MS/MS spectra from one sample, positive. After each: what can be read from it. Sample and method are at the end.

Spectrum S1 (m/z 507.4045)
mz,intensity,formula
55.055,169,C4H7+
57.071,362,C4H9+
67.055,466,C5H7+
69.071,219,C5H9+
71.086,253,C5H11+
79.055,227,C6H7+
81.070,610,C6H9+
83.086,208,C6H11+
85.102,128,C6H13+
91.055,131,C7H7+
93.070,287,C7H9+
95.086,325,C7H11+
107.086,184,C8H11+
109.102,130,C8H13+
133.101,90,C10H13+
149.132,186,C11H17+
195.138,127,C12H19O2+
507.404,999,precursor
Interpretation: Ion formula probably C31H55O5+. Collision energy 27.5.

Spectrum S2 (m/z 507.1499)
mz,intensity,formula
67.055,58,C5H7+
79.055,42,C6H7+
81.034,48,C5H5O+
81.070,66,C6H9+
85.029,75,C4H5O2+
91.055,999,C7H7+
93.070,43,C7H9+
95.086,42,C7H11+
97.029,54,C5H5O2+
151.039,110,C8H7O3+
163.039,84,C9H7O3+
181.050,72,C9H9O4+
193.049,208,C10H9O4+
203.070,56,C12H11O3+
217.049,97,C12H9O4+
259.060,130,C14H11O5+
283.097,54,C17H15O4+
363.071,49,C17H15O9+ loss of C7H12O3
Interpretation: Ion formula C24H27O12+; adduct and structure open. Collision energy 27.5.

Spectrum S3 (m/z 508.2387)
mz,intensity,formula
93.070,281,C7H9+
105.070,391,C8H9+
107.086,255,C8H11+
119.086,160,C9H11+
121.065,404,C8H9O+
121.101,334,C9H13+
135.081,249,C9H11O+
135.117,113,C10H15+
145.101,464,C11H13+
149.096,237,C10H13O+
163.112,900,C11H15O+
181.122,168,C11H17O2+
191.107,999,C12H15O2+
209.117,304,C12H17O3+
227.128,660,C12H19O4+
305.138,276,
323.149,423,
341.159,144,C17H25O7+ loss of C5H13NO5
Interpretation: Ion C22H38NO12+, likely [M+NH4]+ of C22H34O12; structure open. Collision energy 27.5.

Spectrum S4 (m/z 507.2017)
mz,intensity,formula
67.055,112,C5H7+
79.055,133,C6H7+
81.071,124,C6H9+
91.055,539,C7H7+
93.070,116,C7H9+
119.049,335,C8H7O+
137.060,998,C8H9O2+
149.060,216,C9H9O2+
151.075,999,C9H11O2+
199.075,564,C13H11O2+
259.096,188,C15H15O4+
291.101,293,C19H15O3+
318.170,107,
321.112,234,C20H17O4+ loss of C9H14O4
323.128,294,C20H19O4+ loss of C9H12O4
335.128,253,C21H19O4+ loss of C8H12O4
418.142,152,C25H22O6+•
459.181,141,C28H27O6+ loss of CH4O2
Interpretation: Ion C29H31O8+, likely [M+H]+ of C29H30O8; structure open. Collision energy 27.5.

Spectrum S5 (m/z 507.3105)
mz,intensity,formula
81.071,602,C6H9+
91.055,501,C7H7+
93.071,400,C7H9+
105.070,696,C8H9+
107.086,413,C8H11+
119.086,375,C9H11+
131.086,367,C10H11+
143.086,567,C11H11+
145.101,500,C11H13+
157.101,659,C12H13+
159.117,410,C12H15+
175.112,456,C12H15O+
201.128,462,C14H17O+
213.128,539,C15H17O+
215.143,826,C15H19O+
231.138,460,C15H19O2+
429.278,999,C30H37O2+ loss of C2H6O3
447.290,709,C30H39O3+ loss of C2H4O2
Interpretation: Ion formula probably C32H43O5+. Collision energy 27.5.

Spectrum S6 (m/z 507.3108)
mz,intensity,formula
81.071,410,C6H9+
93.070,363,C7H9+
95.086,286,C7H11+
105.070,557,C8H9+
107.086,451,C8H11+
119.086,388,C9H11+
131.086,349,C10H11+
143.086,476,C11H11+
145.101,883,C11H13+
157.101,597,C12H13+
159.117,595,C12H15+
183.117,386,C14H15+
187.076,323,C12H11O2+
201.164,999,C15H21+
229.122,556,C15H17O2+
429.279,540,C30H37O2+ loss of C2H6O3
447.290,306,C30H39O3+ loss of C2H4O2
507.307,488,precursor
Interpretation: Ion formula probably C32H43O5+. Collision energy 27.5.

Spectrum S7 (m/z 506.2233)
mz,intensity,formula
71.050,143,C4H7O+
91.055,97,C7H7+
99.044,239,C5H7O2+
105.070,999,C8H9+
133.065,80,C9H9O+
133.101,699,C10H13+
161.096,854,C11H13O+
163.112,184,C11H15O+
179.107,282,C11H15O2+
185.081,87,C9H13O4+
189.091,336,C12H13O2+
207.102,126,C12H15O3+
265.143,84,C15H21O4+
268.110,72,
293.138,541,C16H21O5+
321.133,156,
326.139,88,C19H20NO4+ loss of C3H16O8
339.144,103,C17H23O7+ loss of C5H13NO5
Interpretation: Ion C22H36NO12+, likely [M+NH4]+ of C22H32O12; structure open. Collision energy 27.5.

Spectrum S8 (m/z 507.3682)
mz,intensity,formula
55.055,271,C4H7+
67.055,999,C5H7+
69.071,236,C5H9+
79.055,347,C6H7+
81.071,666,C6H9+
91.055,252,C7H7+
93.070,461,C7H9+
95.086,470,C7H11+
105.070,260,C8H9+
107.086,344,C8H11+
109.101,616,C8H13+
119.086,305,C9H11+
121.101,219,C9H13+
131.086,217,C10H11+
145.101,225,C11H13+
229.143,308,C12H21O4+
489.358,385,C30H49O5+ loss of H2O
507.367,255,precursor
Interpretation: Ion formula C30H51O6+; adduct and structure open. Collision energy 27.5.

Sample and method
Organism listed for the study: Liriodendron chinense
Instrument: Q Exactive
Title: Reference metabolome of Liriodendron chinense, several tissues, redundant spectra removed
